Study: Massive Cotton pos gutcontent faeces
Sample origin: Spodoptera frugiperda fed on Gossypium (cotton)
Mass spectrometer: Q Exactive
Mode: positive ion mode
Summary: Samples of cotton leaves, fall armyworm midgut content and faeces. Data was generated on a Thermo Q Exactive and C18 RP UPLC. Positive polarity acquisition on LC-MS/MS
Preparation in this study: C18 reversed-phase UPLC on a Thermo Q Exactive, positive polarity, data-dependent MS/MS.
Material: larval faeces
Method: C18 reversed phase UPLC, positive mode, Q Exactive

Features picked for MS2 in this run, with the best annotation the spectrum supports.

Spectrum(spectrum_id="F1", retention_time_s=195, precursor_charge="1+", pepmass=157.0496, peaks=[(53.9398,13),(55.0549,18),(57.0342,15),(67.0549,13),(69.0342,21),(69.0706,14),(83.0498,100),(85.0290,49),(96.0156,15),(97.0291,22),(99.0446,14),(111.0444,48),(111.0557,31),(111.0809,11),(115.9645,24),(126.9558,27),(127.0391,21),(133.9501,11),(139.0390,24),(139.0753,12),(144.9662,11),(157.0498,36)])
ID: The ion is C7H9O4+. Estimated probability 0.98.
Peak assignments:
157.0498 = precursor
139.0390 = C7H7O3+ (loss of H2O)
127.0391 = C6H7O3+ (loss of CH2O)
111.0444 = C6H7O2+ (loss of CH2O2)
99.0446 = C5H7O2+ (loss of C2H2O2)
97.0291 = C5H5O2+ (loss of C2H4O2)
85.0290 = C4H5O2+ (loss of C3H4O2)
83.0498 = C5H7O+ (loss of C2H2O3)
69.0706 = C5H9+ (loss of C2O4)
69.0342 = C4H5O+ (loss of C3H4O3)
67.0549 = C5H7+ (loss of C2H2O4)
57.0342 = C3H5O+
55.0549 = C4H7+

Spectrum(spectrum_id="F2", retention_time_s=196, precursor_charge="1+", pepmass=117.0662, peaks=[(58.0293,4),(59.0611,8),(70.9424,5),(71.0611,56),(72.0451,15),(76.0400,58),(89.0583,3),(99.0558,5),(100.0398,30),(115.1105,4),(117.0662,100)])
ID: The ion is C4H9N2O2+. Estimated probability 1.00.
Peak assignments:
117.0662 = precursor
100.0398 = C4H6NO2+ (loss of NH3)
99.0558 = C4H7N2O+ (loss of H2O)
76.0400 = C2H6NO2+ (loss of C2H3N)
72.0451 = C3H6NO+ (loss of CH3NO)
71.0611 = C3H7N2+ (loss of CH2O2)
59.0611 = C2H7N2+ (loss of C2H2O2)
58.0293 = C2H4NO+ (loss of C2H5NO)

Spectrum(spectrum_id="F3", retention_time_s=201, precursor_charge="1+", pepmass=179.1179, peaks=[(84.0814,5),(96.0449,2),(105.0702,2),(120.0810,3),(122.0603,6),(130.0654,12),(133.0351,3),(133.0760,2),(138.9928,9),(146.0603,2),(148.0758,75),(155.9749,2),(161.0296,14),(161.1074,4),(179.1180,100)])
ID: The ion is C10H15N2O+. Likely class: Pyridines and derivatives. Estimated probability 1.00.
Peak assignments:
179.1180 = precursor
161.1074 = C10H13N2+ (loss of H2O)
148.0758 = C9H10NO+ (loss of CH5N)
130.0654 = C9H8N+ (loss of CH7NO)
122.0603 = C7H8NO+ (loss of C3H7N)
120.0810 = C8H10N+ (loss of C2H5NO)
84.0814 = C5H10N+ (loss of C5H5NO)

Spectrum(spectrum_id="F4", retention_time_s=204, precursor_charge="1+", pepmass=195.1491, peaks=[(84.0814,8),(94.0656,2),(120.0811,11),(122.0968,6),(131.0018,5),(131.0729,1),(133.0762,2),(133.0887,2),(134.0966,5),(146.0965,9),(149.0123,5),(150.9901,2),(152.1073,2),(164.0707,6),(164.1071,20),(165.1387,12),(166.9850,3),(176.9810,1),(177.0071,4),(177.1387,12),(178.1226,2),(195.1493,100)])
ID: Best ion formula, uncertain: C11H19N2O+. Estimated probability 0.76.
Peak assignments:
195.1493 = precursor
178.1226 = C11H16NO+ (loss of NH3)
177.1387 = C11H17N2+ (loss of H2O)
165.1387 = C10H17N2+ (loss of CH2O)
164.1071 = C10H14NO+ (loss of CH5N)
152.1073 = C9H14NO+ (loss of C2H5N)
146.0965 = C10H12N+ (loss of CH7NO)
134.0966 = C9H12N+ (loss of C2H7NO)
133.0762 = C8H9N2+ (loss of C3H10O)
122.0968 = C8H12N+ (loss of C3H7NO)
120.0811 = C8H10N+ (loss of C3H9NO)
94.0656 = C6H8N+
84.0814 = C5H10N+

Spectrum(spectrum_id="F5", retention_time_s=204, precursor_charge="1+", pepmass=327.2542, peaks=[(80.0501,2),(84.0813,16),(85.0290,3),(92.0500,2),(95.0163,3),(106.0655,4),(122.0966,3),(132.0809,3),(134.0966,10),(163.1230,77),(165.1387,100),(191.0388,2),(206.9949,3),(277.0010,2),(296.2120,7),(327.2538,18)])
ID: Best ion formula, uncertain: C20H31N4+. Estimated probability 0.77.
Peak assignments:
327.2538 = precursor
296.2120 = C19H26N3+ (loss of CH5N)
165.1387 = C10H17N2+
163.1230 = C10H15N2+
134.0966 = C9H12N+
106.0655 = C7H8N+
84.0813 = C5H10N+

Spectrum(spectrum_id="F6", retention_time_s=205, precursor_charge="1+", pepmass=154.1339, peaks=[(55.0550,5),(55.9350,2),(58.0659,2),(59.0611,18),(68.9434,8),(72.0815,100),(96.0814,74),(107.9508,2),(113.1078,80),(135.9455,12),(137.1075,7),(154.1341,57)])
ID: The ion is C8H16N3+. Estimated probability 1.00.
Peak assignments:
154.1341 = precursor
137.1075 = C8H13N2+ (loss of NH3)
113.1078 = C6H13N2+ (loss of C2H3N)
96.0814 = C6H10N+ (loss of C2H6N2)
72.0815 = C4H10N+ (loss of C4H6N2)
59.0611 = C2H7N2+ (loss of C6H9N)
55.0550 = C4H7+ (loss of C4H9N3)

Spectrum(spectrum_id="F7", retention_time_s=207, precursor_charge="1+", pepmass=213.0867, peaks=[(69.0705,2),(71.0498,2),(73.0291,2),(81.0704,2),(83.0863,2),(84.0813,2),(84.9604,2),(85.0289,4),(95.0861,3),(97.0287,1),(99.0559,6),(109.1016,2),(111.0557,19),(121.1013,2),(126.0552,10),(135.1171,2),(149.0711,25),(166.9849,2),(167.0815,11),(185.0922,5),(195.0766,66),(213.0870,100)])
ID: Ion C9H13N2O4+, likely [M+H]+ of C9H12N2O4; structure open. Estimated probability 0.72.
Chance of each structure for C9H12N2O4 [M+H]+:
O=C(O)C1CC(O)CN1Cc1ccno1 (8%)
2-(1H-pyrrol-2-ylamino)pentanedioic acid, O=C(O)CCC(Nc1ccc[nH]1)C(=O)O (5%)
not listed (87%)
Peak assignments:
213.0870 = precursor
195.0766 = C9H11N2O3+ (loss of H2O)
185.0922 = C8H13N2O3+ (loss of CO)
167.0815 = C8H11N2O2+ (loss of CH2O2)
149.0711 = C8H9N2O+ (loss of CH2O2 + H2O)
126.0552 = C6H8NO2+ (loss of C3H5NO2)
111.0557 = C5H7N2O+
99.0559 = C4H7N2O+
85.0289 = C4H5O2+

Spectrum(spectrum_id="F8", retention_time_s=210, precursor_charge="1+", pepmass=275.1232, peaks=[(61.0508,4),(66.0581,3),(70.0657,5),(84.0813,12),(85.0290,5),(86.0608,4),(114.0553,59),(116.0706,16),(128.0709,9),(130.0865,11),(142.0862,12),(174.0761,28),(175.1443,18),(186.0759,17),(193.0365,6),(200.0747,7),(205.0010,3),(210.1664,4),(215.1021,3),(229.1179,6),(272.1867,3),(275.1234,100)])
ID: Ion C11H19N2O6+, likely [M+H]+ of C11H18N2O6; structure open. Likely class: Carboxylic acids and derivatives. Estimated probability 0.94.
Peak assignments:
275.1234 = precursor
186.0759 = C8H12NO4+ (loss of C3H7NO2)
175.1443 = C8H19N2O2+ (loss of C3O4)
174.0761 = C7H12NO4+
142.0862 = C7H12NO2+
130.0865 = C6H12NO2+
128.0709 = C6H10NO2+
116.0706 = C5H10NO2+
114.0553 = C5H8NO2+
86.0608 = C4H8NO+
85.0290 = C4H5O2+
84.0813 = C5H10N+
70.0657 = C4H8N+

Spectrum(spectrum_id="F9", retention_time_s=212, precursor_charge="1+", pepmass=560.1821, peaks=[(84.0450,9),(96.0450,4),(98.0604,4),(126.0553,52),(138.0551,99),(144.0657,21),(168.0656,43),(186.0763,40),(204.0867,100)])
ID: The ion is C20H34NO17+. Estimated probability 0.99.
Peak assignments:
204.0867 = C8H14NO5+
186.0763 = C8H12NO4+
168.0656 = C8H10NO3+
144.0657 = C6H10NO3+
138.0551 = C7H8NO2+
126.0553 = C6H8NO2+
98.0604 = C5H8NO+
84.0450 = C4H6NO+

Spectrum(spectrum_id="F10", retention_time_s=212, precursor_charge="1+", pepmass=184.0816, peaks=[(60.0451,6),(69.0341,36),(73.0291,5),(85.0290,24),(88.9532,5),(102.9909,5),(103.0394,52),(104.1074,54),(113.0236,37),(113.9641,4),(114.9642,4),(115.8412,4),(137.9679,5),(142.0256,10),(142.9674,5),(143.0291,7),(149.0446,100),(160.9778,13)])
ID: Ion C5H14NO6+, likely [M+NH4]+ of C5H10O6; structure open. Estimated probability 0.97.
Chance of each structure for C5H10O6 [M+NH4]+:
Xylonic acid, O=C(O)C(O)C(O)C(O)CO (44%)
not listed (56%)
Peak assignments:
149.0446 = C5H9O5+ (loss of H2O + NH3)
113.0236 = C5H5O3+ (loss of H9NO3)
103.0394 = C4H7O3+ (loss of CH7NO3)
85.0290 = C4H5O2+ (loss of CH9NO4)
73.0291 = C3H5O2+
69.0341 = C4H5O+

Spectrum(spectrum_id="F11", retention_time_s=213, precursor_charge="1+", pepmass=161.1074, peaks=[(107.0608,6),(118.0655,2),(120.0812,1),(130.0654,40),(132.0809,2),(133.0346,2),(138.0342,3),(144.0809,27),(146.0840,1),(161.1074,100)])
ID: Ion C10H13N2+, likely [M+H]+ of C10H12N2; structure open. Estimated probability 0.97.
Chance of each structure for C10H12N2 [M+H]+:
CNCc1c[nH]c2ccccc12 (20%)
Anatabine, C1=CCC(c2cccnc2)NC1 (7%)
3-(1-methyl-2,3-dihydropyrrol-5-yl)pyridine, CN1CCC=C1c1cccnc1 (5%)
not listed (68%)
Peak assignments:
161.1074 = precursor
144.0809 = C10H10N+ (loss of NH3)
132.0809 = C9H10N+ (loss of CH3N)
130.0654 = C9H8N+ (loss of CH5N)
118.0655 = C8H8N+ (loss of C2H5N)
107.0608 = C6H7N2+ (loss of C4H6)

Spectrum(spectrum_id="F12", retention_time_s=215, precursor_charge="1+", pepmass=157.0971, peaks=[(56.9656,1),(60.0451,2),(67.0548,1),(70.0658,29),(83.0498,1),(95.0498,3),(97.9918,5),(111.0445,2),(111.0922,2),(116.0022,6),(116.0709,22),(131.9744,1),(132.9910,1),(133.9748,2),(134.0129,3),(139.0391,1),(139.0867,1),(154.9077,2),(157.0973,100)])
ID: The ion is C7H13N2O2+. Estimated probability 0.94.
Peak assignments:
157.0973 = precursor
116.0709 = C5H10NO2+ (loss of C2H3N)
111.0922 = C6H11N2+ (loss of CH2O2)
111.0445 = C6H7O2+ (loss of CH6N2)
95.0498 = C6H7O+ (loss of CH6N2O)
83.0498 = C5H7O+ (loss of C2H6N2O)
70.0658 = C4H8N+ (loss of C3H5NO2)
60.0451 = C2H6NO+ (loss of C5H7NO)

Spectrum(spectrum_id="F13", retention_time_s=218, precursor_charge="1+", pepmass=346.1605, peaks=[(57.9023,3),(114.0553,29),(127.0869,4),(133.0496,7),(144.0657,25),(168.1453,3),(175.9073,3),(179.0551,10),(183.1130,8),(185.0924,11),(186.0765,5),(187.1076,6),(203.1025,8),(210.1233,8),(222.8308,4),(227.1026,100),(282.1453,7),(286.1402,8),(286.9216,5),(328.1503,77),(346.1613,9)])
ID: Ion C14H24N3O7+, likely [M+H]+ of C14H23N3O7; structure open. Estimated probability 0.95.
Chance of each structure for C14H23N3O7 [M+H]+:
CC(=O)NC(CCNC(CCN1CCC1C(=O)O)C(=O)O)C(=O)O (in silico) (15%)
not listed (85%)
Peak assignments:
346.1613 = precursor
328.1503 = C14H22N3O6+ (loss of H2O)
286.1402 = C12H20N3O5+ (loss of C2H4O2)
282.1453 = C13H20N3O4+ (loss of CH2O2 + H2O)
227.1026 = C10H15N2O4+
210.1233 = C10H16N3O2+
203.1025 = C8H15N2O4+
187.1076 = C8H15N2O3+
186.0765 = C8H12NO4+
185.0924 = C8H13N2O3+
183.1130 = C9H15N2O2+
179.0551 = C6H11O6+
144.0657 = C6H10NO3+
133.0496 = C5H9O4+
127.0869 = C6H11N2O+
114.0553 = C5H8NO2+

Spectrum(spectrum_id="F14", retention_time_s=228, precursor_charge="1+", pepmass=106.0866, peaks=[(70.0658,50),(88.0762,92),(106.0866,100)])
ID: The ion is C4H12NO2+. Possibly formed in the source. Estimated probability 1.00.
Peak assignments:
106.0866 = precursor
88.0762 = C4H10NO+ (loss of H2O)
70.0658 = C4H8N+ (loss of 2 H2O)

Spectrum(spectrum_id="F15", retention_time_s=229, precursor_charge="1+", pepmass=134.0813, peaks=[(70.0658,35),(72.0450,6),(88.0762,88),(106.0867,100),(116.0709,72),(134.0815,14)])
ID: [M+H]+, C5H11NO3, O=CN(CCO)CCO, N,N-Bis(2-hydroxyethyl)formamide [level 2] Stereochemistry is not determined.
Peak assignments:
134.0815 = precursor
116.0709 = C5H10NO2+ (loss of H2O)
106.0867 = C4H12NO2+ (loss of CO)
88.0762 = C4H10NO+ (loss of CH2O2)
72.0450 = C3H6NO+ (loss of C2H6O2)
70.0658 = C4H8N+ (loss of CH2O2 + H2O)

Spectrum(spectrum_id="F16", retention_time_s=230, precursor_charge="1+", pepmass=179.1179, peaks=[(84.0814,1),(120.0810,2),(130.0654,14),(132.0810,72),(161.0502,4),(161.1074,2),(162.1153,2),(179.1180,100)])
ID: The ion is C10H15N2O+. Likely class: Pyridines and derivatives. Estimated probability 1.00.
Peak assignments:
179.1180 = precursor
132.0810 = C9H10N+ (loss of CH5NO)
130.0654 = C9H8N+ (loss of CH7NO)

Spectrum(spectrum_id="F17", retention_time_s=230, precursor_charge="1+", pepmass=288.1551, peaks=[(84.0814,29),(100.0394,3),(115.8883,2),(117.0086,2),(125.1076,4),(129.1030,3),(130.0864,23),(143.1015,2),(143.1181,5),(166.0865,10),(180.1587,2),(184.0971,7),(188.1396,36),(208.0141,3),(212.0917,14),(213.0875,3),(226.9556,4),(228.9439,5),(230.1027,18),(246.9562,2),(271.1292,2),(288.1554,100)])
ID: Ion C12H22N3O5+, likely [M+H]+ of C12H21N3O5; structure open. Estimated probability 0.91.
Peak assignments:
288.1554 = precursor
271.1292 = C12H19N2O5+ (loss of NH3)
230.1027 = C10H16NO5+ (loss of C2H6N2)
213.0875 = C9H13N2O4+ (loss of C3H9NO)
212.0917 = C10H14NO4+ (loss of C2H8N2O)
188.1396 = C8H18N3O2+
184.0971 = C9H14NO3+
166.0865 = C9H12NO2+
143.1181 = C7H15N2O+
130.0864 = C6H12NO2+
129.1030 = C6H13N2O+
125.1076 = C7H13N2+
100.0394 = C4H6NO2+
84.0814 = C5H10N+

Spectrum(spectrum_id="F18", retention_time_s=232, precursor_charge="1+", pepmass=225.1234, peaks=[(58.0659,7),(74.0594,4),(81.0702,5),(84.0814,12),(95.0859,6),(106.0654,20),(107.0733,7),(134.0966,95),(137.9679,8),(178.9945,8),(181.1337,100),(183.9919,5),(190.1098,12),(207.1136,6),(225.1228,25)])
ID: The ion is C11H17N2O3+. Estimated probability 0.94.
Peak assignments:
225.1228 = precursor
207.1136 = C11H15N2O2+ (loss of H2O)
190.1098 = C11H14N2O+•
181.1337 = C10H17N2O+ (loss of CO2)
134.0966 = C9H12N+ (loss of C2H5NO3)
106.0654 = C7H8N+
95.0859 = C7H11+
84.0814 = C5H10N+
81.0702 = C6H9+
74.0594 = C3H8NO+
58.0659 = C3H8N+

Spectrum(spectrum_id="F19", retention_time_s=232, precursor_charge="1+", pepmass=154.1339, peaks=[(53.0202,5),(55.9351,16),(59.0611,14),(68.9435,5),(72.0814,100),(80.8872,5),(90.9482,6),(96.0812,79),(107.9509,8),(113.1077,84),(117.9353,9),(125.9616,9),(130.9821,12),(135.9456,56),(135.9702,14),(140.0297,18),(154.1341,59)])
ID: The ion is C8H16N3+. Estimated probability 1.00.
Peak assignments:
154.1341 = precursor
113.1077 = C6H13N2+ (loss of C2H3N)
96.0812 = C6H10N+ (loss of C2H6N2)
72.0814 = C4H10N+ (loss of C4H6N2)
59.0611 = C2H7N2+ (loss of C6H9N)

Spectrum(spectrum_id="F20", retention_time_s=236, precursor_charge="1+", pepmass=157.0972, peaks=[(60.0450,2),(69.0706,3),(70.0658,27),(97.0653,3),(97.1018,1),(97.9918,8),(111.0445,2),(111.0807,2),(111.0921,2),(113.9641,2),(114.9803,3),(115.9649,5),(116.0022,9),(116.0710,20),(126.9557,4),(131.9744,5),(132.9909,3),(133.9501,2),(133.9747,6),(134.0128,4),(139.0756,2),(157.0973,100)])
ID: The ion is C7H13N2O2+. Estimated probability 0.94.
Peak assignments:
157.0973 = precursor
116.0710 = C5H10NO2+ (loss of C2H3N)
111.0921 = C6H11N2+ (loss of CH2O2)
111.0445 = C6H7O2+ (loss of CH6N2)
97.0653 = C6H9O+ (loss of CH4N2O)
70.0658 = C4H8N+ (loss of C3H5NO2)
69.0706 = C5H9+ (loss of C2H4N2O2)
60.0450 = C2H6NO+ (loss of C5H7NO)

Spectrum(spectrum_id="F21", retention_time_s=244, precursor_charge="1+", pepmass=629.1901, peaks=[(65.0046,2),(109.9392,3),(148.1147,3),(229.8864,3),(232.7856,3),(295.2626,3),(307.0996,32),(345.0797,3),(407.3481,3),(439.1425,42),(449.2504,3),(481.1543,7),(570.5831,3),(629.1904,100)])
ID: Ion C22H38NaO19+, likely [M+Na]+ of C22H38O19; structure open. Estimated probability 0.95.
Chance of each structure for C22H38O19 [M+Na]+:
COC1C(C(=O)O)OC(OC2C(OC3COC(OC(CO)C(O)C(O)CO)C(O)C3O)OCC(O)C2O)C(O)C1O (45%)
not listed (55%)
Peak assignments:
629.1904 = precursor
481.1543 = C17H30NaO14+
439.1425 = C15H28NaO13+
345.0797 = C12H18NaO10+

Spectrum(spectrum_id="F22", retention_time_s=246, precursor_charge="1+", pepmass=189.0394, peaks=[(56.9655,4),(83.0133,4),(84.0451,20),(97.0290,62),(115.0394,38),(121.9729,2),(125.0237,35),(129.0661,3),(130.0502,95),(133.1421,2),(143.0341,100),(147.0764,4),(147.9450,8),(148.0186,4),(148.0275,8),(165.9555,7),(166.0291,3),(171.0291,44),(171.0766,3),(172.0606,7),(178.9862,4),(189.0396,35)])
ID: The ion is C7H9O6+. Estimated probability 1.00.
Peak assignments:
189.0396 = precursor
171.0291 = C7H7O5+ (loss of H2O)
143.0341 = C6H7O4+ (loss of CH2O2)
125.0237 = C6H5O3+ (loss of CH2O2 + H2O)
115.0394 = C5H7O3+ (loss of C2H2O3)
97.0290 = C5H5O2+ (loss of C2H4O4)

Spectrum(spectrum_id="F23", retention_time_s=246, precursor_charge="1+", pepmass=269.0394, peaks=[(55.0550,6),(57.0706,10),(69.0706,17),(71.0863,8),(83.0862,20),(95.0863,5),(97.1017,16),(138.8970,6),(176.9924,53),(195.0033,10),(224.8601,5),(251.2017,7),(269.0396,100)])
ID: Ion C6H15NaO8P+, likely [M+Na]+ of C6H15O8P; structure open. Estimated probability 0.96.
Chance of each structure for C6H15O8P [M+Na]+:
glycero-3-phospho-(1'-glycerol), O=P(O)(OCC(O)CO)OCC(O)CO (41%)
bis(1,3-dihydroxypropan-2-yl) hydrogen phosphate, O=P(O)(OC(CO)CO)OC(CO)CO (8%)
not listed (51%)
Peak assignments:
269.0396 = precursor
195.0033 = C3H9NaO6P+ (loss of C3H6O2)
176.9924 = C3H7NaO5P+ (loss of C3H8O3)
83.0862 = C6H11+
71.0863 = C5H11+
69.0706 = C5H9+
57.0706 = C4H9+
55.0550 = C4H7+

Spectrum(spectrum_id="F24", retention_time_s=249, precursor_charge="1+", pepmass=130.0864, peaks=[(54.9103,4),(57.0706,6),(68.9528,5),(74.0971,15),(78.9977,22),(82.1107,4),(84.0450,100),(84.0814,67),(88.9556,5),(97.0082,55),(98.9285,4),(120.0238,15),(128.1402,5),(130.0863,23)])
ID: The ion is C6H12NO2+. Estimated probability 1.00.
Chance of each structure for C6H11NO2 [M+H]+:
Pipecolic acid, O=C(O)C1CCCCN1 (28%)
2-iminohexanoic acid, CCCCC(=N)C(=O)O (4%)
2-imino-3-methylpentanoic acid, CCC(C)C(=N)C(=O)O (3%)
not listed (65%)
Peak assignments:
130.0863 = precursor
84.0814 = C5H10N+ (loss of CH2O2)
84.0450 = C4H6NO+ (loss of C2H6O)
74.0971 = C4H12N+ (loss of C2O2)
57.0706 = C4H9+ (loss of C2H3NO2)

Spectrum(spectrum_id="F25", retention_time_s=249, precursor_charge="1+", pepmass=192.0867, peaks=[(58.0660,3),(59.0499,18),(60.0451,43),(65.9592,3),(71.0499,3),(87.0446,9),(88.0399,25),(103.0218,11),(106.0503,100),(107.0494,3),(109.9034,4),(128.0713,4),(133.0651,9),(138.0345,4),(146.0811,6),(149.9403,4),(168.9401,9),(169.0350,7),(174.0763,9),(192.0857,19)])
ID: Ion C7H14NO5+, likely [M+H]+ of C7H13NO5; structure open. Likely class: Carboxylic acids and derivatives. Estimated probability 0.96.
Chance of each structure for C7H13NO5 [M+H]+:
O=C(CCCO)NC(CO)C(=O)O (in silico) (13%)
2-amino-3-[(3R)-3-hydroxybutanoyl]oxypropanoic acid, CC(O)CC(=O)OCC(N)C(=O)O (5%)
not listed (82%)
Peak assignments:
192.0857 = precursor
174.0763 = C7H12NO4+ (loss of H2O)
146.0811 = C6H12NO3+ (loss of CH2O2)
128.0713 = C6H10NO2+ (loss of CH2O2 + H2O)
106.0503 = C3H8NO3+ (loss of C4H6O2)
88.0399 = C3H6NO2+
87.0446 = C4H7O2+
60.0451 = C2H6NO+
59.0499 = C3H7O+
